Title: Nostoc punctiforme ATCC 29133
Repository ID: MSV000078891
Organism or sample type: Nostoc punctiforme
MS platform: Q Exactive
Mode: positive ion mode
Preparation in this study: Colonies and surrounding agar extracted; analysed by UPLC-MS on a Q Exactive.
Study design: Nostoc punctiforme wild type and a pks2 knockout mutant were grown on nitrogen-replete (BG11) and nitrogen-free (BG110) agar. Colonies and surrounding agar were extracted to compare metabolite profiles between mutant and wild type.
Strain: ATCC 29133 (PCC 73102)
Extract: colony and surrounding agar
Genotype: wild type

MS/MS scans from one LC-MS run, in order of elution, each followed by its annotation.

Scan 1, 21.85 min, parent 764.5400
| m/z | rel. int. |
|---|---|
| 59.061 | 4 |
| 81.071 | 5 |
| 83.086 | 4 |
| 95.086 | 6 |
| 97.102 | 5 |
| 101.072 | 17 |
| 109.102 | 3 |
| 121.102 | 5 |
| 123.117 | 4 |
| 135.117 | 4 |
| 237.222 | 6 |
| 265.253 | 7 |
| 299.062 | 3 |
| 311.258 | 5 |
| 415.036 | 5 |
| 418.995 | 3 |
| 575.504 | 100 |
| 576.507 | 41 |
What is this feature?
Fragments are those of a phosphatidylglycerol (or its isomer BMP). Mass fits PG 34:2, C40H75O10P, as [M+NH4]+. Only the total of carbons and double bonds is known.

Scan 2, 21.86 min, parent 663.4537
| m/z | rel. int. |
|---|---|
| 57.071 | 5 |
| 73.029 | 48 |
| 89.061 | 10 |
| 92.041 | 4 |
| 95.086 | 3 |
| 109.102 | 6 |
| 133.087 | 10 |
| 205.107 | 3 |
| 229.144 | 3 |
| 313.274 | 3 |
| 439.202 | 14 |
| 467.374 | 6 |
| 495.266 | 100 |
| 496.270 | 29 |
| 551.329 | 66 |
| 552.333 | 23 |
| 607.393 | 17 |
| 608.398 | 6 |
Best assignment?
Likely formula C42H63O4P ([M+H]+, ion C42H64O4P+).
Ranked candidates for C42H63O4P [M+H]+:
  Tris(2,4-di-tert-butylphenyl)phosphate, CC(C)(C)c1ccc(OP(=O)(Oc2ccc(C(C)(C)C)cc2C(C)(C)C)Oc2ccc(C(C)(C)C)cc2C(C)(C)C)c(C(C)(C)C)c1 19%
  tris(2,5-ditert-butylphenyl) phosphate, CC(C)(C)c1ccc(C(C)(C)C)c(OP(=O)(Oc2cc(C(C)(C)C)ccc2C(C)(C)C)Oc2cc(C(C)(C)C)ccc2C(C)(C)C)c1 4%
  tris(3,5-ditert-butylphenyl) phosphate, CC(C)(C)c1cc(OP(=O)(Oc2cc(C(C)(C)C)cc(C(C)(C)C)c2)Oc2cc(C(C)(C)C)cc(C(C)(C)C)c2)cc(C(C)(C)C)c1 4%
  tris(2,3-ditert-butylphenyl) phosphate, CC(C)(C)c1cccc(OP(=O)(Oc2cccc(C(C)(C)C)c2C(C)(C)C)Oc2cccc(C(C)(C)C)c2C(C)(C)C)c1C(C)(C)C 4%
  tris(3,4-ditert-butylphenyl) phosphate, CC(C)(C)c1ccc(OP(=O)(Oc2ccc(C(C)(C)C)c(C(C)(C)C)c2)Oc2ccc(C(C)(C)C)c(C(C)(C)C)c2)cc1C(C)(C)C 3%
  something else 66%

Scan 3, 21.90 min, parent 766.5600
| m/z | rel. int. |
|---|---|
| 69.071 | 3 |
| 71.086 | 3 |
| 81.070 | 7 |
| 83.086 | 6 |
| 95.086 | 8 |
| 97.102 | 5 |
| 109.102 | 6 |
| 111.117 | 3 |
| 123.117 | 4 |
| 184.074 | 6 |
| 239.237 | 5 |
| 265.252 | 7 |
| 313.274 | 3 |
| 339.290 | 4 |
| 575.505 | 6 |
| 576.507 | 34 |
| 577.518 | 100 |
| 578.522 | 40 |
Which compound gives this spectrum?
Lipid: PG 34:1 (C40H77O10P, [M+NH4]+).

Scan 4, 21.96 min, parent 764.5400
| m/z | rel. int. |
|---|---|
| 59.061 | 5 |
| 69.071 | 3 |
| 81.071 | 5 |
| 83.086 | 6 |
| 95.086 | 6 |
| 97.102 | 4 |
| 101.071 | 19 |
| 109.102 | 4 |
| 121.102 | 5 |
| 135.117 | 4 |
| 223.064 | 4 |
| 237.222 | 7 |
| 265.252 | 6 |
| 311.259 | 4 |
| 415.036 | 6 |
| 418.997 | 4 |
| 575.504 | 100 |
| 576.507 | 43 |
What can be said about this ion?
phosphatidylglycerol (or its isomer BMP); PG 34:2; C40H75O10P; [M+NH4]+. Sum composition; the individual chains are not resolved.

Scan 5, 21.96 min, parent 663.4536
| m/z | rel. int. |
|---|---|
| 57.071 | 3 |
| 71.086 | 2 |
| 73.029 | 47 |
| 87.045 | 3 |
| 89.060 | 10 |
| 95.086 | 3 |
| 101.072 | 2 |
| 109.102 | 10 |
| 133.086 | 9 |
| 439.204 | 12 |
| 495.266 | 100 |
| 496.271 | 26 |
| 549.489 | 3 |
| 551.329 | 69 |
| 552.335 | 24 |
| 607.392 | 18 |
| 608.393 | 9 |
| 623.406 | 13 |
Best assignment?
Likely formula C42H63O4P ([M+H]+, ion C42H64O4P+).
Ranked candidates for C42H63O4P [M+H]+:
  Tris(2,4-di-tert-butylphenyl)phosphate, CC(C)(C)c1ccc(OP(=O)(Oc2ccc(C(C)(C)C)cc2C(C)(C)C)Oc2ccc(C(C)(C)C)cc2C(C)(C)C)c(C(C)(C)C)c1 19%
  tris(2,5-ditert-butylphenyl) phosphate, CC(C)(C)c1ccc(C(C)(C)C)c(OP(=O)(Oc2cc(C(C)(C)C)ccc2C(C)(C)C)Oc2cc(C(C)(C)C)ccc2C(C)(C)C)c1 4%
  tris(3,5-ditert-butylphenyl) phosphate, CC(C)(C)c1cc(OP(=O)(Oc2cc(C(C)(C)C)cc(C(C)(C)C)c2)Oc2cc(C(C)(C)C)cc(C(C)(C)C)c2)cc(C(C)(C)C)c1 4%
  tris(2,3-ditert-butylphenyl) phosphate, CC(C)(C)c1cccc(OP(=O)(Oc2cccc(C(C)(C)C)c2C(C)(C)C)Oc2cccc(C(C)(C)C)c2C(C)(C)C)c1C(C)(C)C 4%
  tris(3,4-ditert-butylphenyl) phosphate, CC(C)(C)c1ccc(OP(=O)(Oc2ccc(C(C)(C)C)c(C(C)(C)C)c2)Oc2ccc(C(C)(C)C)c(C(C)(C)C)c2)cc1C(C)(C)C 3%
  something else 66%

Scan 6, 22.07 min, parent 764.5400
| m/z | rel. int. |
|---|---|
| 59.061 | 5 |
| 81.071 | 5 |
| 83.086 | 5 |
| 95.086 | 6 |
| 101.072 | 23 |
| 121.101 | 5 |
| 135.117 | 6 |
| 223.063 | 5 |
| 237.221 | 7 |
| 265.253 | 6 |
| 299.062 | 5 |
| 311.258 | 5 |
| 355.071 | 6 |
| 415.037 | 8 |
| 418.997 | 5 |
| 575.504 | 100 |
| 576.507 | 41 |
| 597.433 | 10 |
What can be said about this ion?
Fragments are those of a phosphatidylglycerol (or its isomer BMP). Mass fits PG 34:2, C40H75O10P, as [M+NH4]+.

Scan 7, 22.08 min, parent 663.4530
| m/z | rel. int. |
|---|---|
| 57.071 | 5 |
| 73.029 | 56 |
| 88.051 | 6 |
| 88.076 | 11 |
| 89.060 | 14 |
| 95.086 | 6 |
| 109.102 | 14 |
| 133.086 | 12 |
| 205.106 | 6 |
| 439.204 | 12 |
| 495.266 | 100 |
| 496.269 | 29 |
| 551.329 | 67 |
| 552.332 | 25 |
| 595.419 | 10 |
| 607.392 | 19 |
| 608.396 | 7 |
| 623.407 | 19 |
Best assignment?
Likely formula C42H63O4P ([M+H]+, ion C42H64O4P+).
Ranked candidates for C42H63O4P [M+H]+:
  Tris(2,4-di-tert-butylphenyl)phosphate, CC(C)(C)c1ccc(OP(=O)(Oc2ccc(C(C)(C)C)cc2C(C)(C)C)Oc2ccc(C(C)(C)C)cc2C(C)(C)C)c(C(C)(C)C)c1 19%
  tris(2,5-ditert-butylphenyl) phosphate, CC(C)(C)c1ccc(C(C)(C)C)c(OP(=O)(Oc2cc(C(C)(C)C)ccc2C(C)(C)C)Oc2cc(C(C)(C)C)ccc2C(C)(C)C)c1 4%
  tris(3,5-ditert-butylphenyl) phosphate, CC(C)(C)c1cc(OP(=O)(Oc2cc(C(C)(C)C)cc(C(C)(C)C)c2)Oc2cc(C(C)(C)C)cc(C(C)(C)C)c2)cc(C(C)(C)C)c1 4%
  tris(2,3-ditert-butylphenyl) phosphate, CC(C)(C)c1cccc(OP(=O)(Oc2cccc(C(C)(C)C)c2C(C)(C)C)Oc2cccc(C(C)(C)C)c2C(C)(C)C)c1C(C)(C)C 4%
  tris(3,4-ditert-butylphenyl) phosphate, CC(C)(C)c1ccc(OP(=O)(Oc2ccc(C(C)(C)C)c(C(C)(C)C)c2)Oc2ccc(C(C)(C)C)c(C(C)(C)C)c2)cc1C(C)(C)C 3%
  something else 66%

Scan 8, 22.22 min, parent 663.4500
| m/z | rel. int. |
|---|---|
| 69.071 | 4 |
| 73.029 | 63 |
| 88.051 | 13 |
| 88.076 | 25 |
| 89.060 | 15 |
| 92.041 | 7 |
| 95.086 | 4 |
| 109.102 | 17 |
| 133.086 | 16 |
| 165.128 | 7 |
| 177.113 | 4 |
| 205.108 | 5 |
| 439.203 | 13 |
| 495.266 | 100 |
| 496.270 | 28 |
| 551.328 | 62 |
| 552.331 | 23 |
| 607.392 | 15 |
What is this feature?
Likely formula C42H63O4P ([M+H]+, ion C42H64O4P+).
Ranked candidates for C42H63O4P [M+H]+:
  Tris(2,4-di-tert-butylphenyl)phosphate, CC(C)(C)c1ccc(OP(=O)(Oc2ccc(C(C)(C)C)cc2C(C)(C)C)Oc2ccc(C(C)(C)C)cc2C(C)(C)C)c(C(C)(C)C)c1 19%
  tris(2,5-ditert-butylphenyl) phosphate, CC(C)(C)c1ccc(C(C)(C)C)c(OP(=O)(Oc2cc(C(C)(C)C)ccc2C(C)(C)C)Oc2cc(C(C)(C)C)ccc2C(C)(C)C)c1 4%
  tris(3,5-ditert-butylphenyl) phosphate, CC(C)(C)c1cc(OP(=O)(Oc2cc(C(C)(C)C)cc(C(C)(C)C)c2)Oc2cc(C(C)(C)C)cc(C(C)(C)C)c2)cc(C(C)(C)C)c1 4%
  tris(2,3-ditert-butylphenyl) phosphate, CC(C)(C)c1cccc(OP(=O)(Oc2cccc(C(C)(C)C)c2C(C)(C)C)Oc2cccc(C(C)(C)C)c2C(C)(C)C)c1C(C)(C)C 4%
  tris(3,4-ditert-butylphenyl) phosphate, CC(C)(C)c1ccc(OP(=O)(Oc2ccc(C(C)(C)C)c(C(C)(C)C)c2)Oc2ccc(C(C)(C)C)c(C(C)(C)C)c2)cc1C(C)(C)C 3%
  something else 66%

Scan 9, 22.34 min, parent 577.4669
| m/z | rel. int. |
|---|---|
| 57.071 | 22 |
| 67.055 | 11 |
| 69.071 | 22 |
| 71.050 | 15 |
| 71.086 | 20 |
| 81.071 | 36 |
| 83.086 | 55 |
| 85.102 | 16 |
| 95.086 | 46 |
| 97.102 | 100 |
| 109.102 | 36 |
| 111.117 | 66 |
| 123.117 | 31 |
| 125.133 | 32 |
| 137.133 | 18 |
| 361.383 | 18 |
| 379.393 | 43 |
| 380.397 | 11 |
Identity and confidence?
C32H64O8, [M+H]+: C(CCCCCCCCCCCCCC(C)O)CCCCCCCC(O)CCOC1OC(CO)C(O)C(O)C1O or an isomer (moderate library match). Branching and double-bond position are not determined by this spectrum.

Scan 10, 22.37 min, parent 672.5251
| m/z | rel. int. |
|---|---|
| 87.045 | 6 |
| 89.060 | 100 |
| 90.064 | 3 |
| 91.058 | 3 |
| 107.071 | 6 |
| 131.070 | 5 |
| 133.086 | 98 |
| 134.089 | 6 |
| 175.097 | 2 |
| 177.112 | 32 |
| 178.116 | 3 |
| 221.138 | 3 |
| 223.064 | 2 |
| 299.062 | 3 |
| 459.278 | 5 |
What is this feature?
Likely formula C34H70O11 ([M+NH4]+, ion C34H74NO11+). Likely class: Organooxygen compounds.
Ranked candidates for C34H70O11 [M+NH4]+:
  CCCCCCCCCCCCCCOCCOCCOCCOCCOCCOCCOCCOCCOCCOCCO 28%
  CCCCCCCCCCCCC(C)OCCOCCOCCOCCOCCOCCOCCOCCOCCOCCO (in silico) 5%
  something else 67%

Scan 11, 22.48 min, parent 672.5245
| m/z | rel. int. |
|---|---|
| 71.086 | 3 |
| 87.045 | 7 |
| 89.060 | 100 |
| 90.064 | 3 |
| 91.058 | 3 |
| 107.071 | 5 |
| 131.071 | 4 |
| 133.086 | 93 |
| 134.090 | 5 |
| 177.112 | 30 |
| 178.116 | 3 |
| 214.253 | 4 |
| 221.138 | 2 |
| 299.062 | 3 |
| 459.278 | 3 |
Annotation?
Likely formula C34H70O11 ([M+NH4]+, ion C34H74NO11+). Likely class: Organooxygen compounds.
Ranked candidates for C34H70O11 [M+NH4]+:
  CCCCCCCCCCCCCCOCCOCCOCCOCCOCCOCCOCCOCCOCCOCCO 28%
  CCCCCCCCCCCCC(C)OCCOCCOCCOCCOCCOCCOCCOCCOCCOCCO (in silico) 5%
  something else 67%

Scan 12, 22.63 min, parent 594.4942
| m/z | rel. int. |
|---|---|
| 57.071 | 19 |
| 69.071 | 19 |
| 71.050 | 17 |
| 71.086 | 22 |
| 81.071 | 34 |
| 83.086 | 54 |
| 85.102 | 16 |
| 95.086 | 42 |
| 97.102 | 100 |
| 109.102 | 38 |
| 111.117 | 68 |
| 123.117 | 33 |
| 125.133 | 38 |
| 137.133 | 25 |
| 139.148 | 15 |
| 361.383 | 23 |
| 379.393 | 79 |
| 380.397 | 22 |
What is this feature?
Composition C32H68NO8+; not identified further. Another ion of the same compound would help confirm this.

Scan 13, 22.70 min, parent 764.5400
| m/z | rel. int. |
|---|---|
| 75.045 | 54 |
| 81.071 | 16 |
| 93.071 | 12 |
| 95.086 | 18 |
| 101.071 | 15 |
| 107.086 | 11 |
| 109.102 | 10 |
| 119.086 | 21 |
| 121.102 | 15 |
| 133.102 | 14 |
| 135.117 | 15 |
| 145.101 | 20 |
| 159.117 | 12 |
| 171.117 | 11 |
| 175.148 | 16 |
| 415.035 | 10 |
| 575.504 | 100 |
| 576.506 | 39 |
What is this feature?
Lipid: PG 34:2 (C40H75O10P, [M+NH4]+).

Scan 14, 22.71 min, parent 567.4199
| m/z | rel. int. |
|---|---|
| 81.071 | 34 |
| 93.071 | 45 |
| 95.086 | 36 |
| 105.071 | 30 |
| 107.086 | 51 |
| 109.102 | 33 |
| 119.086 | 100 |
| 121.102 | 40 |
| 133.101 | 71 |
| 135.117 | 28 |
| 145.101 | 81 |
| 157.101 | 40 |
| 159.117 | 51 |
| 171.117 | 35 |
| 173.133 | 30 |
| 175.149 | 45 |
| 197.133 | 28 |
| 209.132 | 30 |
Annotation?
Likely formula C40H54O2 ([M+H]+, ion C40H55O2+).

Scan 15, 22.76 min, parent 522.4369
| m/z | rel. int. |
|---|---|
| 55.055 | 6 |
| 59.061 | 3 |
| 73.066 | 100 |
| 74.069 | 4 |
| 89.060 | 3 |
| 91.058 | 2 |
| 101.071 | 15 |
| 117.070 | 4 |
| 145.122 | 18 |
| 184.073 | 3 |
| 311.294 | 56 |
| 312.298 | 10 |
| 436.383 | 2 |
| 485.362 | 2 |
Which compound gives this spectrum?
Likely formula C28H56O7 ([M+NH4]+, ion C28H60NO7+).

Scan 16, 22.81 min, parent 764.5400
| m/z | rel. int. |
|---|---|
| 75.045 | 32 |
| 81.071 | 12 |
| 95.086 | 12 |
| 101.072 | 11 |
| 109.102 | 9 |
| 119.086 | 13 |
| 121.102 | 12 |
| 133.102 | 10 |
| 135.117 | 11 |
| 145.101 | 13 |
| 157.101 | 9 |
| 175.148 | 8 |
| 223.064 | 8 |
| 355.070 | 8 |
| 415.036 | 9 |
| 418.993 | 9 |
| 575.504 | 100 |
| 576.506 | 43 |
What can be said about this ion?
Level 3: PG 34:2 | C40H75O10P | [M+NH4]+.

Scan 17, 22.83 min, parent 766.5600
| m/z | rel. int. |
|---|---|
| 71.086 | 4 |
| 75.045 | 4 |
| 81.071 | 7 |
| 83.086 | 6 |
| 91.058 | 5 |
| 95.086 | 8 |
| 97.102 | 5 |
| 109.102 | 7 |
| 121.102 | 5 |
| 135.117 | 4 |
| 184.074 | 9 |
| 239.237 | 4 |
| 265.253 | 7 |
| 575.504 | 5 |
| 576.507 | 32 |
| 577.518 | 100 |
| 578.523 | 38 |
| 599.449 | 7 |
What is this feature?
PG 34:1, C40H77O10P, [M+NH4]+; phosphatidylglycerol (or its isomer BMP) by its class-specific fragments. Only the total of carbons and double bonds is known.

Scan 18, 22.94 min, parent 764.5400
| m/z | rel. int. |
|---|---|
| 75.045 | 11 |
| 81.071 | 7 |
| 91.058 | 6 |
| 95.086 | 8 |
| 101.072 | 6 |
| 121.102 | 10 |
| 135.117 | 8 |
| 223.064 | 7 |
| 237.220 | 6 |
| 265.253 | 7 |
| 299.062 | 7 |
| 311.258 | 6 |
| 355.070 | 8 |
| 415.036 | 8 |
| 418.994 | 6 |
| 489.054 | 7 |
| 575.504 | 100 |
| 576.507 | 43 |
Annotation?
[M+NH4]+ of PG 34:2, C40H75O10P (rule-based lipid annotation).

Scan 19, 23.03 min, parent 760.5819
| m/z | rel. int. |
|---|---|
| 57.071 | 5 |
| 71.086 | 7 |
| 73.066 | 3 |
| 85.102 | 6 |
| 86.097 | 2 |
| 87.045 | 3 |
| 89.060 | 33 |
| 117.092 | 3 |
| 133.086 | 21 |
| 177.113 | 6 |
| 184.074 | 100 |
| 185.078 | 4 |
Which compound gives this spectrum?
Fragments are those of a phosphatidylcholine. Mass fits PC 34:1, C42H82NO8P, as [M+H]+.

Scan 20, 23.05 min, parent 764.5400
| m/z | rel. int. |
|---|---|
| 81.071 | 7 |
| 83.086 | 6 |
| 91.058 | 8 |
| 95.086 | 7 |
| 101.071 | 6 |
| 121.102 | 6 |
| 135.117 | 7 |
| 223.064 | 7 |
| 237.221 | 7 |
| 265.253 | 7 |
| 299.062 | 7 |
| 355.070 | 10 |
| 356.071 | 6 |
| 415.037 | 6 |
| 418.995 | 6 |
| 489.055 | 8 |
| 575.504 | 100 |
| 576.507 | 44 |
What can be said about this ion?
PG 34:2, C40H75O10P, [M+NH4]+; phosphatidylglycerol (or its isomer BMP) by its class-specific fragments.
